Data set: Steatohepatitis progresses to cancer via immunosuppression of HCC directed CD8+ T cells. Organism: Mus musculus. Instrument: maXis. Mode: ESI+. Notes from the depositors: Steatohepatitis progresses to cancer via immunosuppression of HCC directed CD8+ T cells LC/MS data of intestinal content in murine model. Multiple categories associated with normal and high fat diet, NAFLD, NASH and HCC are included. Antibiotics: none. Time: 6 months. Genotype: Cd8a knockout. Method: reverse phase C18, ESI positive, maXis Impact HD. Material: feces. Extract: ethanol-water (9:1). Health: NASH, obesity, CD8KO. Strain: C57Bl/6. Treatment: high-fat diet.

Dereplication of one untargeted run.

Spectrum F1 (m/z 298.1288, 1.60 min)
over 50%: m/z 280.118 [C14H18NO5+]
15 to 50%: m/z 234.112 [C13H16NO3+], 262.107 [C14H16NO4+], 281.121, 298.129 [precursor]
4 to 15%: m/z 120.080 [C8H10N+], 131.056, 216.102 [C13H14NO2+], 235.115, 252.124
up to 4%: m/z 130.064, 132.080, 144.080, 152.056, 156.081, 166.076, 244.096, 263.111
ID: C14H20NO6+; most likely C14H19NO6 as [M+H]+. No structure assigned. Class: Carboxylic acids and derivatives. Confidence 0.95.
Chance of each structure for C14H19NO6 [M+H]+: O=C(O)C(Cc1ccccc1)NCC1(O)OCC(O)C1O (24%); O=C(O)C(Cc1ccccc1)NCC(=O)C(O)C(O)CO (19%); none of these (57%)

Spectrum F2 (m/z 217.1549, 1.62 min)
over 50%: m/z 200.128 [C10H18NO3+], 217.155 [precursor]
15 to 50%: m/z 154.122 [C9H16NO+]
4 to 15%: m/z 100.075 [C5H10NO+], 118.085 [C5H12NO2+], 201.132
up to 4%: m/z 86.095 [C5H12N+], 99.091, 101.076, 116.065, 155.974, 165.099, 172.110, 198.078, 200.094
ID: C10H21N2O3+; most likely C10H20N2O3 as [M+H]+. No structure assigned. Confidence 0.96.
Chance of each structure for C10H20N2O3 [M+H]+: 2-(5-aminopentanoylamino)-3-methylbutanoic acid, CC(C)C(NC(=O)CCCCN)C(=O)O (15%); none of these (85%)

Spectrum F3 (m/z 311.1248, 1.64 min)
over 50%: m/z 136.073, 165.054 [C9H9O3+], 182.081 [C9H12NO3+], 311.126
15 to 50%: m/z 84.044 [C4H6NO+], 119.048 [C8H7O+], 120.079, 123.044 [C7H7O2+], 130.051 [C8H6N2+•], 213.125, 294.098 [C14H16NO6+]
4 to 15%: m/z 86.094, 116.071, 147.043 [C9H7O2+], 166.086, 183.084, 202.088, 248.091 [C13H14NO4+]
ID: Level 3: C14H18N2O6 | [M+H]+ | Glutamyltyrosine or isomer | NC(CCC(O)=NC(Cc1ccc(O)cc1)C(=O)O)C(=O)O

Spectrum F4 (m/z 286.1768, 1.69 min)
over 50%: m/z 215.140 [C13H17N3+•], 286.176 [precursor]
15 to 50%: m/z 169.097 [C8H13N2O2+], 216.144
4 to 15%: m/z 84.042, 86.096 [C5H12N+], 112.049, 116.071, 129.101 [C6H13N2O+], 130.087, 137.066, 141.103, 147.111 [C6H15N2O2+], 156.075 [C6H10N3O2+], 175.093, 213.161, 244.167, 257.250
ID: C13H24N3O4+; most likely C13H23N3O4 as [M+H]+. No structure assigned. Confidence 0.95.

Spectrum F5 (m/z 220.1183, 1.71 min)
over 50%: m/z 220.118 [precursor]
15 to 50%: m/z 90.053
4 to 15%: m/z 184.097, 202.107 [C9H16NO4+]
up to 4%: m/z 95.048, 98.022, 103.075 [C5H11O2+ from *C(O)C(C)(C)CO], 116.032, 120.079, 124.076 [C7H10NO+], 130.083, 142.085 [C7H12NO2+], 160.098, 166.085 [C9H12NO2+], 173.128, 174.113, 176.108, 203.110
ID: Putatively pantothenic acid (C9H17NO5, [M+H]+): O=C(O)CCNC(=O)C(O)C(C)(C)CO. Class: Organic oxygen compounds > Organooxygen compounds.

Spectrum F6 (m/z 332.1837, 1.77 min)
over 50%: m/z 86.094, 201.089 [C11H11N3O+•], 215.139 [C10H19N2O3+], 243.134 [C11H19N2O4+]
15 to 50%: m/z 219.095 [C8H15N2O5+], 242.154, 330.199, 332.181 [precursor]
4 to 15%: m/z 114.054 [C5H8NO2+], 116.070 [C5H10NO2+], 120.080 [C8H10N+], 129.101 [C6H13N2O+], 159.098, 197.128 [C10H17N2O2+], 199.064, 202.087, 312.151, 330.172
ID: C14H26N3O6+; most likely C14H25N3O6 as [M+H]+. No structure assigned. Confidence 0.91.

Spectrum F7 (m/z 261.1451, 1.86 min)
over 50%: m/z 132.101 [C6H14NO2+], 261.146 [precursor]
15 to 50%: m/z 84.042, 86.094, 198.111 [C10H16NO3+]
4 to 15%: m/z 120.078, 130.049 [C5H8NO3+], 133.104, 189.124, 244.118 [C11H18NO5+]
up to 4%: m/z 116.070, 129.100, 130.087, 142.048 [C6H8NO3+], 143.117, 199.115, 219.148, 243.135
ID: [M+H]+, C11H20N2O5, CC(C)CC(NC(=O)CCC(N)C(=O)O)C(=O)O, gamma-Glutamylleucine [level 2] A positional isomer or stereoisomer could give the same spectrum. Compound class: Carboxylic acids and derivatives.

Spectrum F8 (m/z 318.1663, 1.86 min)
over 50%: m/z 86.094, 132.101 [C6H14NO2+], 143.118 [C7H15N2O+], 187.072 [C7H11N2O4+], 189.125 [C11H15N3+•], 201.123 [C9H17N2O3+]
15 to 50%: m/z 116.068, 129.100, 130.049 [C5H8NO3+], 159.076 [C6H11N2O3+], 171.115, 173.128 [C8H17N2O2+], 247.130 [C13H17N3O2+•], 255.135, 299.114, 300.155 [C13H22N3O5+], 316.190, 318.169
ID: C13H24N3O6+; most likely C13H23N3O6 as [M+H]+. No structure assigned. Confidence 0.90.

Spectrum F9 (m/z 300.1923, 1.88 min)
over 50%: m/z 187.107 [C8H15N2O3+], 300.192 [precursor]
15 to 50%: m/z 86.095
4 to 15%: m/z 84.078, 116.071 [C5H10NO2+], 130.087, 132.101 [C6H14NO2+], 154.063, 183.149 [C10H19N2O+], 185.119, 185.164 [C10H21N2O+], 188.108, 201.125, 211.143 [C11H19N2O2+], 213.162, 250.154 [C13H20N3O2+], 253.129 [C13H19NO4+•], 298.175
ID: C14H26N3O4+; most likely C14H25N3O4 as [M+H]+. No structure assigned. Confidence 0.93.
Chance of each structure for C14H25N3O4 [M+H]+: Ile-Pro-Ala, CCC(C)C(N)C(=O)N1CCCC1C(=O)NC(C)C(=O)O (14%); Leu-Pro-Ala, CC(C)CC(N)C(=O)N1CCCC1C(=O)NC(C)C(=O)O (10%); none of these (76%)

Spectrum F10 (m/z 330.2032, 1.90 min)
over 50%: m/z 217.120, 330.203 [precursor]
15 to 50%: m/z 86.094, 116.069 [C5H10NO2+], 173.093, 201.087 [C8H13N2O4+], 211.147
4 to 15%: m/z 84.042, 102.054 [C4H8NO2+], 132.100, 183.149 [C10H19N2O+], 187.110 [C13H15O+], 197.129, 203.140 [C12H17N3+•], 214.119, 215.103 [C9H15N2O4+], 218.123, 243.134 [C11H19N2O4+]
ID: C15H28N3O5+; most likely C15H27N3O5 as [M+H]+. No structure assigned. Confidence 0.97.
Chance of each structure for C15H27N3O5 [M+H]+: Ile-Pro-Thr, CCC(C)C(N)C(=O)N1CCCC1C(=O)NC(C(=O)O)C(C)O (20%); Leu-Pro-Thr, CC(C)CC(N)C(=O)N1CCCC1C(=O)NC(C(=O)O)C(C)O (6%); Ile-Thr-Pro, CCC(C)C(N)C(=O)NC(C(=O)N1CCCC1C(=O)O)C(C)O (3%); none of these (71%)

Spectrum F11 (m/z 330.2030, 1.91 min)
over 50%: m/z 217.119 [C12H15N3O+•], 330.203 [precursor]
15 to 50%: m/z 86.095 [C5H12N+], 116.069 [C5H10NO2+], 173.093 [C10H11N3+•], 201.087 [C8H13N2O4+], 211.144 [C11H19N2O2+]
4 to 15%: m/z 129.099, 132.102, 183.148 [C10H19N2O+], 186.126 [C13H16N+], 187.109, 199.107 [C9H15N2O3+], 203.142 [C14H19O+], 214.119, 215.105 [C14H15O2+], 243.133 [C11H19N2O4+], 313.192
ID: C15H28N3O5+; most likely C15H27N3O5 as [M+H]+. No structure assigned. Confidence 0.97.
Chance of each structure for C15H27N3O5 [M+H]+: Ile-Pro-Thr, CCC(C)C(N)C(=O)N1CCCC1C(=O)NC(C(=O)O)C(C)O (20%); Leu-Pro-Thr, CC(C)CC(N)C(=O)N1CCCC1C(=O)NC(C(=O)O)C(C)O (6%); Ile-Thr-Pro, CCC(C)C(N)C(=O)NC(C(=O)N1CCCC1C(=O)O)C(C)O (3%); none of these (71%)

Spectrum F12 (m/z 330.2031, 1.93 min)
over 50%: m/z 201.087 [C8H13N2O4+], 217.120 [C12H15N3O+•], 330.203 [precursor]
15 to 50%: m/z 86.095, 173.093 [C10H11N3+•], 214.119, 312.691
4 to 15%: m/z 116.069 [C5H10NO2+], 187.107 [C8H15N2O3+], 211.143 [C11H19N2O2+], 215.105 [C14H15O2+], 215.141 [C13H17N3+•], 218.116 [C13H16NO2+], 232.130, 243.134 [C11H19N2O4+], 288.681, 313.189, 321.695
ID: C15H28N3O5+; most likely C15H27N3O5 as [M+H]+. No structure assigned. Confidence 0.90.

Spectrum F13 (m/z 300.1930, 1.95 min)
over 50%: m/z 229.156 [C14H19N3+•], 300.192 [precursor]
15 to 50%: m/z 86.095 [C5H12N+], 129.102 [C6H13N2O+], 136.062 [C7H8N2O+•], 141.101 [C7H13N2O+], 169.096 [C8H13N2O2+], 230.157
4 to 15%: m/z 114.053, 120.081, 137.062, 147.112 [C6H15N2O2+], 156.075 [C6H10N3O2+], 168.105, 185.166, 187.110 [C13H15O+], 281.159, 298.154
ID: C14H26N3O4+; most likely C14H25N3O4 as [M+H]+. No structure assigned. Confidence 0.93.
Chance of each structure for C14H25N3O4 [M+H]+: Ala-Pro-Ile, CCC(C)C(NC(=O)C1CCCN1C(=O)C(C)N)C(=O)O (14%); Ala-Pro-Leu, CC(C)CC(NC(=O)C1CCCN1C(=O)C(C)N)C(=O)O (7%); none of these (79%)

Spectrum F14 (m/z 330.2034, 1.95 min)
over 50%: m/z 217.119 [C12H15N3O+•], 330.203 [precursor]
15 to 50%: m/z 86.094, 116.069 [C5H10NO2+], 173.092 [C7H13N2O3+], 175.121, 201.088, 211.144 [C11H19N2O2+], 215.102 [C9H15N2O4+], 229.156 [C14H19N3+•], 312.689
4 to 15%: m/z 129.101 [C6H13N2O+], 171.115 [C13H15+], 187.110 [C13H15O+], 199.109 [C12H13N3+•], 272.178, 313.197 [C15H27N3O4+•], 321.699
ID: C15H28N3O5+; most likely C15H27N3O5 as [M+H]+. No structure assigned. Confidence 0.91.

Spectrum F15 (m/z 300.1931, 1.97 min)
over 50%: m/z 229.155 [C14H19N3+•], 300.192 [precursor]
15 to 50%: m/z 86.095 [C5H12N+], 129.101 [C6H13N2O+], 141.102 [C7H13N2O+], 169.097 [C8H13N2O2+]
4 to 15%: m/z 84.079, 116.068, 130.088, 132.100 [C6H14NO2+], 136.062 [C7H8N2O+•], 147.114, 159.074, 163.045, 199.179 [C11H23N2O+], 230.158, 244.163, 275.156
ID: C14H26N3O4+; most likely C14H25N3O4 as [M+H]+. No structure assigned. Confidence 0.94.
Chance of each structure for C14H25N3O4 [M+H]+: Ala-Pro-Ile, CCC(C)C(NC(=O)C1CCCN1C(=O)C(C)N)C(=O)O (14%); Ala-Pro-Leu, CC(C)CC(NC(=O)C1CCCN1C(=O)C(C)N)C(=O)O (7%); none of these (79%)

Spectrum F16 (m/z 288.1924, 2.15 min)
over 50%: m/z 129.101 [C6H13N2O+], 143.118 [C7H15N2O+], 157.097 [C7H13N2O2+]
15 to 50%: m/z 86.094, 116.069, 132.101 [C6H14NO2+], 171.113, 288.191 [precursor]
4 to 15%: m/z 87.100, 118.084, 120.080 [C8H10N+], 130.086 [C6H12NO2+], 136.075 [C8H10NO+], 144.120, 147.111, 175.105, 187.144 [C9H19N2O2+], 231.169 [C11H23N2O3+]
ID: C13H26N3O4+; most likely C13H25N3O4 as [M+H]+. No structure assigned. Confidence 0.97.
Chance of each structure for C13H25N3O4 [M+H]+: Gly-Val-Leu, CC(C)CC(NC(=O)C(NC(=O)CN)C(C)C)C(=O)O (16%); Gly-Leu-Val, CC(C)CC(NC(=O)CN)C(=O)NC(C(=O)O)C(C)C (11%); Gly-Val-Ile, CCC(C)C(NC(=O)C(NC(=O)CN)C(C)C)C(=O)O (9%); Gly-Ile-Val, CCC(C)C(NC(=O)CN)C(=O)NC(C(=O)O)C(C)C (7%); none of these (57%)

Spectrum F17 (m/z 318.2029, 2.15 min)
over 50%: m/z 159.113 [C7H15N2O2+], 187.107 [C8H15N2O3+]
15 to 50%: m/z 86.095, 116.069, 129.100, 132.102 [C6H14NO2+], 136.076 [C8H10NO+], 173.130, 201.123 [C9H17N2O3+], 318.201 [precursor]
4 to 15%: m/z 84.078, 88.038 [C3H6NO2+], 110.070 [C5H8N3+], 141.103, 171.113 [C8H15N2O2+], 173.092 [C7H13N2O3+], 316.185, 316.696
ID: C14H28N3O5+; most likely C14H27N3O5 as [M+H]+. No structure assigned. Class: Carboxylic acids and derivatives. Confidence 0.95.
Chance of each structure for C14H27N3O5 [M+H]+: Ser-Val-Ile, CCC(C)C(NC(=O)C(NC(=O)C(N)CO)C(C)C)C(=O)O (12%); Ser-Val-Leu, CC(C)CC(NC(=O)C(NC(=O)C(N)CO)C(C)C)C(=O)O (6%); none of these (82%)

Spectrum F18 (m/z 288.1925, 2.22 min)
over 50%: m/z 86.094, 129.102 [C6H13N2O+], 143.118 [C7H15N2O+], 157.097 [C7H13N2O2+], 171.112 [C8H15N2O2+], 288.191 [precursor]
15 to 50%: m/z 116.069 [C5H10NO2+], 118.084, 132.101 [C6H14NO2+]
4 to 15%: m/z 84.079, 144.121, 147.111 [C6H15N2O2+], 158.097, 172.113, 175.108 [C7H15N2O3+], 231.173, 270.183, 271.111
ID: C13H26N3O4+; most likely C13H25N3O4 as [M+H]+. No structure assigned. Confidence 0.98.
Chance of each structure for C13H25N3O4 [M+H]+: Gly-Val-Leu, CC(C)CC(NC(=O)C(NC(=O)CN)C(C)C)C(=O)O (16%); Gly-Leu-Val, CC(C)CC(NC(=O)CN)C(=O)NC(C(=O)O)C(C)C (11%); Gly-Val-Ile, CCC(C)C(NC(=O)C(NC(=O)CN)C(C)C)C(=O)O (9%); Gly-Ile-Val, CCC(C)C(NC(=O)CN)C(=O)NC(C(=O)O)C(C)C (7%); none of these (57%)

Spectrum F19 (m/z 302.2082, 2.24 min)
over 50%: m/z 157.134 [C8H17N2O+], 185.128 [C9H17N2O2+]
15 to 50%: m/z 86.095, 143.117 [C7H15N2O+], 171.113 [C8H15N2O2+], 231.169 [C11H23N2O3+], 302.207 [precursor]
4 to 15%: m/z 116.069, 118.084, 120.079, 129.102 [C6H13N2O+], 132.100 [C6H14NO2+], 158.137, 186.132, 203.140
up to 4%: m/z 84.080, 110.070, 165.004
ID: C14H28N3O4+; most likely C14H27N3O4 as [M+H]+. No structure assigned. Confidence 0.99.
Chance of each structure for C14H27N3O4 [M+H]+: Ala-Leu-Val, CC(C)CC(NC(=O)C(C)N)C(=O)NC(C(=O)O)C(C)C (18%); Ala-Ile-Val, CCC(C)C(NC(=O)C(C)N)C(=O)NC(C(=O)O)C(C)C (9%); Ala-Val-Leu, CC(C)CC(NC(=O)C(NC(=O)C(C)N)C(C)C)C(=O)O (3%); none of these (70%)

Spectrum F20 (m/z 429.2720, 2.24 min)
over 50%: m/z 429.271 [precursor]
15 to 50%: m/z 116.070 [C5H10NO2+], 217.118 [C9H17N2O4+]
4 to 15%: m/z 86.095, 167.154 [C10H19N2+], 195.150, 199.110, 203.104 [C11H13N3O+•], 213.160 [C11H21N2O2+], 215.139 [C10H19N2O3+], 286.212, 314.209 [C18H26N4O+•], 427.209, 427.255
up to 4%: m/z 129.104, 183.148 [C10H19N2O+], 218.124, 315.208
ID: C20H37N4O6+; most likely C20H36N4O6 as [M+H]+. No structure assigned. Confidence 0.92.

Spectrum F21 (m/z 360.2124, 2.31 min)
over 50%: m/z 86.095, 116.069, 229.118 [C10H17N2O4+], 243.135 [C14H17N3O+•], 360.213 [precursor]
15 to 50%: m/z 201.126 [C14H17O+], 215.140 [C13H17N3+•], 221.129, 229.157 [C14H19N3+•], 244.140, 249.125, 358.203
4 to 15%: m/z 120.078, 183.113, 197.131 [C15H17+], 228.132 [C10H18N3O3+], 242.151, 247.119 [C14H17NO3+•]
ID: C16H30N3O6+; most likely C16H29N3O6 as [M+H]+. No structure assigned. Confidence 0.91.

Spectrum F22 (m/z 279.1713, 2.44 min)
over 50%: m/z 120.080 [C8H10N+]
15 to 50%: m/z 86.095, 129.103, 279.170 [precursor]
4 to 15%: m/z 84.043 [C4H6NO+], 84.077, 110.070, 130.086 [C6H12NO2+], 132.102 [C6H14NO2+], 148.078, 150.059, 155.090, 226.155, 233.166, 244.172, 246.194, 260.202, 262.113
ID: C15H23N2O3+; most likely C15H22N2O3 as [M+H]+. No structure assigned. Class: Carboxylic acids and derivatives. Confidence 0.97.
Chance of each structure for C15H22N2O3 [M+H]+: H-Phe-Leu-OH, CC(C)CC(NC(=O)C(N)Cc1ccccc1)C(=O)O (6%); Phenylalanylisoleucine, CCC(C)C(NC(=O)C(N)Cc1ccccc1)C(=O)O (5%); CC(C)CC(NC(=O)C(C)c1ccc(N)cc1)C(=O)O (in silico) (4%); H-Leu-Phe-OH, CC(C)CC(N)C(=O)NC(Cc1ccccc1)C(=O)O (3%); none of these (82%)

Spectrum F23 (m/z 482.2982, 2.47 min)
over 50%: m/z 482.298 [precursor]
4 to 15%: m/z 86.095, 116.069, 127.085, 139.087 [C7H11N2O+], 155.081 [C7H11N2O2+], 183.149 [C10H19N2O+], 254.151, 268.166, 339.239, 367.233 [C18H31N4O4+], 480.272
up to 4%: m/z 136.077, 211.145, 237.121, 240.171, 340.241, 368.239
ID: C23H40N5O6+; most likely C23H39N5O6 as [M+H]+. No structure assigned. Class: Polypeptides. Confidence 0.95.

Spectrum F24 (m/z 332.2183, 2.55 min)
over 50%: m/z 173.129 [C8H17N2O2+], 201.122 [C9H17N2O3+]
15 to 50%: m/z 86.095
4 to 15%: m/z 84.080 [C5H10N+], 116.069 [C5H10NO2+], 120.079, 129.100, 132.101 [C6H14NO2+], 136.071 [C3H10N3O3+], 143.116, 156.074, 174.129, 177.101 [C10H13N2O+], 202.122 [C13H16NO+], 215.139 [C10H19N2O3+], 268.140, 330.226, 332.215 [precursor]
ID: C15H30N3O5+; most likely C15H29N3O5 as [M+H]+. No structure assigned. Class: Carboxylic acids and derivatives. Confidence 0.95.
Chance of each structure for C15H29N3O5 [M+H]+: Ser-Leu-Leu, CC(C)CC(NC(=O)C(CC(C)C)NC(=O)C(N)CO)C(=O)O (23%); Ser-Leu-Ile, CCC(C)C(NC(=O)C(CC(C)C)NC(=O)C(N)CO)C(=O)O (9%); Ser-Ile-Leu, CCC(C)C(NC(=O)C(N)CO)C(=O)NC(CC(C)C)C(=O)O (7%); Ser-Ile-Ile, CCC(C)C(NC(=O)C(NC(=O)C(N)CO)C(C)CC)C(=O)O (5%); none of these (56%)

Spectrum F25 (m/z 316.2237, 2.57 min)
over 50%: m/z 86.094, 157.133 [C8H17N2O+], 185.128 [C9H17N2O2+]
15 to 50%: m/z 316.220 [precursor]
4 to 15%: m/z 87.099, 110.060 [C6H8NO+], 116.069 [C5H10NO2+], 120.083, 129.101 [C6H13N2O+], 130.086 [C6H12NO2+], 131.082, 132.101 [C6H14NO2+], 136.076 [C8H10NO+], 162.097, 166.057, 186.130, 245.186 [C12H25N2O3+], 314.169
ID: C15H30N3O4+; most likely C15H29N3O4 as [M+H]+. No structure assigned. Confidence 0.96.

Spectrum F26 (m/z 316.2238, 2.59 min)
over 50%: m/z 86.094, 157.134 [C8H17N2O+], 185.128 [C9H17N2O2+]
15 to 50%: m/z 120.080 [C8H10N+], 186.132
4 to 15%: m/z 84.080 [C5H10N+], 116.068, 129.100, 132.102 [C6H14NO2+], 143.119, 158.141, 162.132, 197.132, 201.122 [C9H17N2O3+], 245.191, 272.176, 314.207, 316.220 [precursor]
ID: C15H30N3O4+; most likely C15H29N3O4 as [M+H]+. No structure assigned. Confidence 0.94.
Chance of each structure for C15H29N3O4 [M+H]+: Ala-Leu-Leu, CC(C)CC(NC(=O)C(CC(C)C)NC(=O)C(C)N)C(=O)O (6%); Ala-Ile-Ile, CCC(C)C(NC(=O)C(NC(=O)C(C)N)C(C)CC)C(=O)O (4%); Ala-Leu-Ile, CCC(C)C(NC(=O)C(CC(C)C)NC(=O)C(C)N)C(=O)O (3%); Ala-Ile-Leu, CCC(C)C(NC(=O)C(C)N)C(=O)NC(CC(C)C)C(=O)O (3%); none of these (84%)

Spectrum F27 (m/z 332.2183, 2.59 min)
over 50%: m/z 173.128 [C8H17N2O2+], 201.124 [C12H15N3+•]
15 to 50%: m/z 86.095 [C5H12N+], 116.070 [C5H10NO2+], 245.110, 332.219 [precursor]
4 to 15%: m/z 84.079, 110.072, 129.099, 130.086 [C6H12NO2+], 132.104, 133.099, 136.075 [C8H10NO+], 202.130, 281.124, 325.140, 325.171, 330.229
ID: C15H30N3O5+; most likely C15H29N3O5 as [M+H]+. No structure assigned. Class: Carboxylic acids and derivatives. Confidence 0.93.
Chance of each structure for C15H29N3O5 [M+H]+: Ser-Leu-Leu, CC(C)CC(NC(=O)C(CC(C)C)NC(=O)C(N)CO)C(=O)O (23%); Ser-Leu-Ile, CCC(C)C(NC(=O)C(CC(C)C)NC(=O)C(N)CO)C(=O)O (9%); Ser-Ile-Leu, CCC(C)C(NC(=O)C(N)CO)C(=O)NC(CC(C)C)C(=O)O (7%); Ser-Ile-Ile, CCC(C)C(NC(=O)C(NC(=O)C(N)CO)C(C)CC)C(=O)O (5%); none of these (56%)

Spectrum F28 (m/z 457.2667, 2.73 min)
over 50%: m/z 215.140 [C13H17N3+•], 243.133 [C11H19N2O4+], 342.204
15 to 50%: m/z 116.070 [C5H10NO2+], 213.123 [C10H17N2O3+], 343.206, 457.265 [precursor]
4 to 15%: m/z 86.095 [C5H12N+], 102.054 [C4H8NO2+], 120.078, 129.101 [C6H13N2O+], 136.075 [C8H10NO+], 157.135, 197.132 [C15H17+], 216.145, 217.119 [C12H15N3O+•], 244.136, 324.192
ID: C21H37N4O7+; most likely C21H36N4O7 as [M+H]+. No structure assigned. Class: Carboxylic acids and derivatives. Confidence 0.97.
Chance of each structure for C21H36N4O7 [M+H]+: CC(C)CC(NC(=O)C(N)CCC(=O)O)C(=O)NC(C(=O)N1CCCC1C(=O)O)C(C)C (in silico) (7%); CCC(C)C(NC(=O)C(N)CCC(=O)O)C(=O)NC(C(=O)N1CCCC1C(=O)O)C(C)C (in silico) (6%); none of these (87%)

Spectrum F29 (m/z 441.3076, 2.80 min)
over 50%: m/z 441.308 [precursor]
15 to 50%: m/z 229.156 [C14H19N3+•], 326.245
4 to 15%: m/z 86.094, 116.071 [C5H10NO2+], 120.080 [C8H10N+], 129.102 [C6H13N2O+], 185.165 [C10H21N2O+], 195.150, 213.160, 215.138 [C10H19N2O3+], 230.077 [C8H12N3O5+], 230.115, 298.248 [C16H32N3O2+], 328.225 [C21H30NO2+], 439.258
up to 4%: m/z 114.092, 136.075 [C8H10NO+]
ID: C22H41N4O5+; most likely C22H40N4O5 as [M+H]+. No structure assigned. Confidence 0.91.
